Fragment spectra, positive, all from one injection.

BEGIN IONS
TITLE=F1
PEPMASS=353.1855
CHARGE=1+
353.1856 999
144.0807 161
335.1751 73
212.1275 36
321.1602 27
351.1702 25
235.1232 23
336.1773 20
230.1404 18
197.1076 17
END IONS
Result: Ion formula C21H25N2O3+; adduct and structure open. RT = 616 s.
Assigned peaks: m/z 144.0807 C10H10N+; m/z 197.1076 C13H13N2+; m/z 212.1275 C11H18NO3+; m/z 230.1404 C14H18N2O+•; m/z 235.1232 C16H15N2+; m/z 321.1602 C20H21N2O2+ loss of CH4O; m/z 335.1751 C21H23N2O2+ loss of H2O; m/z 353.1856 C21H25N2O3+ precursor

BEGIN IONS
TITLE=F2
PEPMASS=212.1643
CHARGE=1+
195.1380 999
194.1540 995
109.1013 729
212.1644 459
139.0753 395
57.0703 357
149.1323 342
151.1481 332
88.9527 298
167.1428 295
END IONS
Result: Ion formula C12H22NO2+; adduct and structure open. RT = 627 s.
Assigned peaks: m/z 57.0703 C4H9+; m/z 109.1013 C8H13+; m/z 139.0753 C8H11O2+ loss of C4H11N; m/z 149.1323 C11H17+ loss of CH5NO2; m/z 151.1481 C11H19+ loss of CH3NO2; m/z 167.1428 C11H19O+ loss of CH3NO; m/z 194.1540 C12H20NO+ loss of H2O; m/z 195.1380 C12H19O2+ loss of NH3; m/z 212.1644 C12H22NO2+ precursor

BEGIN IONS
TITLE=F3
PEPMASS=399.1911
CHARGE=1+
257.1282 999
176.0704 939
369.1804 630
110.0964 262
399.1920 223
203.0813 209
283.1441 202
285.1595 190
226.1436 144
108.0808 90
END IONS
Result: C22H27N2O5+; most likely C22H26N2O5 as [M+H]+. No structure assigned. RT = 630 s.
Assigned peaks: m/z 108.0808 C7H10N+; m/z 110.0964 C7H12N+; m/z 176.0704 C10H10NO2+; m/z 203.0813 C11H11N2O2+; m/z 226.1436 C12H20NO3+; m/z 257.1282 C15H17N2O2+; m/z 283.1441 C17H19N2O2+; m/z 285.1595 C17H21N2O2+; m/z 369.1804 C21H25N2O4+ loss of CH2O; m/z 399.1920 C22H27N2O5+ precursor

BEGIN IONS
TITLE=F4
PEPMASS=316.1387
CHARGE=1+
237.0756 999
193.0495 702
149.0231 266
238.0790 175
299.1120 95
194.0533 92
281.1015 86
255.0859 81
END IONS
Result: C14H22NO7+; most likely C14H18O7 as [M+NH4]+. No structure assigned. Class: Benzene and substituted derivatives. RT = 636 s.
Possible structures for C14H18O7 [M+NH4]+ (probability): O=C(OCCO)c1ccc(C(=O)OCCOCCO)cc1, p=0.18; 4-[2-[2-(2-hydroxyethoxy)ethoxy]ethoxycarbonyl]benzoic acid, O=C(O)c1ccc(C(=O)OCCOCCOCCO)cc1, p=0.14; something else, p=0.68
Assigned peaks: m/z 149.0231 C8H5O3+; m/z 237.0756 C12H13O5+ loss of C2H9NO2; m/z 255.0859 C12H15O6+ loss of C2H7NO; m/z 281.1015 C14H17O6+ loss of H2O + NH3; m/z 299.1120 C14H19O7+ loss of NH3

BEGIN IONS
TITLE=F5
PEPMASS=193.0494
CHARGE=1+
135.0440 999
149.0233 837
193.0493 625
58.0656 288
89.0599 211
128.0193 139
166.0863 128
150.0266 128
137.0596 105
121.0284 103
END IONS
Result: Ion formula C10H9O4+; adduct and structure open. RT = 637 s.
Assigned peaks: m/z 121.0284 C7H5O2+ loss of C3H4O2; m/z 135.0440 C8H7O2+ loss of C2H2O2; m/z 137.0596 C8H9O2+ loss of C2O2; m/z 149.0233 C8H5O3+ loss of C2H4O; m/z 193.0493 C10H9O4+ precursor

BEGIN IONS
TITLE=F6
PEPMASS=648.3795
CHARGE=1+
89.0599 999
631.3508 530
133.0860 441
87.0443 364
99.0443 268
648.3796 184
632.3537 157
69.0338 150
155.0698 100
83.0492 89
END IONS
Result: C28H58NO15+; most likely C28H54O15 as [M+NH4]+. No structure assigned. RT = 638 s.
Possible structures for C28H54O15 [M+NH4]+ (probability): OCCOCCOCCOCCOCCOCCOC1COC2C(OCCOCCOCCOCCOCCO)COC12 (in silico), p=0.14; something else, p=0.86
Assigned peaks: m/z 69.0338 C4H5O+; m/z 83.0492 C5H7O+; m/z 87.0443 C4H7O2+; m/z 89.0599 C4H9O2+; m/z 99.0443 C5H7O2+; m/z 133.0860 C6H13O3+; m/z 155.0698 C8H11O3+; m/z 631.3508 C28H55O15+ loss of NH3; m/z 648.3796 C28H58NO15+ precursor

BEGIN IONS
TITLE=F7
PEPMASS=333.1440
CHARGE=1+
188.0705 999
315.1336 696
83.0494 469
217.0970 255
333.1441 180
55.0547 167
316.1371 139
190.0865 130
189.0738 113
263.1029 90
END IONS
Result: C17H21N2O5+; most likely C17H20N2O5 as [M+H]+. No structure assigned. RT = 640 s.
Assigned peaks: m/z 55.0547 C4H7+; m/z 83.0494 C5H7O+; m/z 188.0705 C11H10NO2+; m/z 190.0865 C11H12NO2+; m/z 217.0970 C12H13N2O2+; m/z 263.1029 C13H15N2O4+ loss of C4H6O; m/z 315.1336 C17H19N2O4+ loss of H2O; m/z 333.1441 C17H21N2O5+ precursor

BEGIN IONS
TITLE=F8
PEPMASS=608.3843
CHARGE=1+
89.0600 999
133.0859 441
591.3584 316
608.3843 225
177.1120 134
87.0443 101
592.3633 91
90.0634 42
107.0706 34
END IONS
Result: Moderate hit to HO-PEG13-OH, OCCOCCOCCOCCOCCOCCOCCOCCOCCOCCOCCOCCOCCO; C26H54O14 as [M+NH4]+. The formula is firmer than the structure. RT = 653 s.
Assigned peaks: m/z 87.0443 C4H7O2+; m/z 89.0600 C4H9O2+; m/z 133.0859 C6H13O3+; m/z 177.1120 C8H17O4+; m/z 608.3843 C26H58NO14+ precursor

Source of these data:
Organism or sample type: Mitragyna speciosa
Instrument: Q Exactive Plus
This injection: strain: red vein; method: positive mode, Q Exactive Plus; material: leaf
Project: Mitragyna speciosa alkaloid fraction from MeOH crude extract
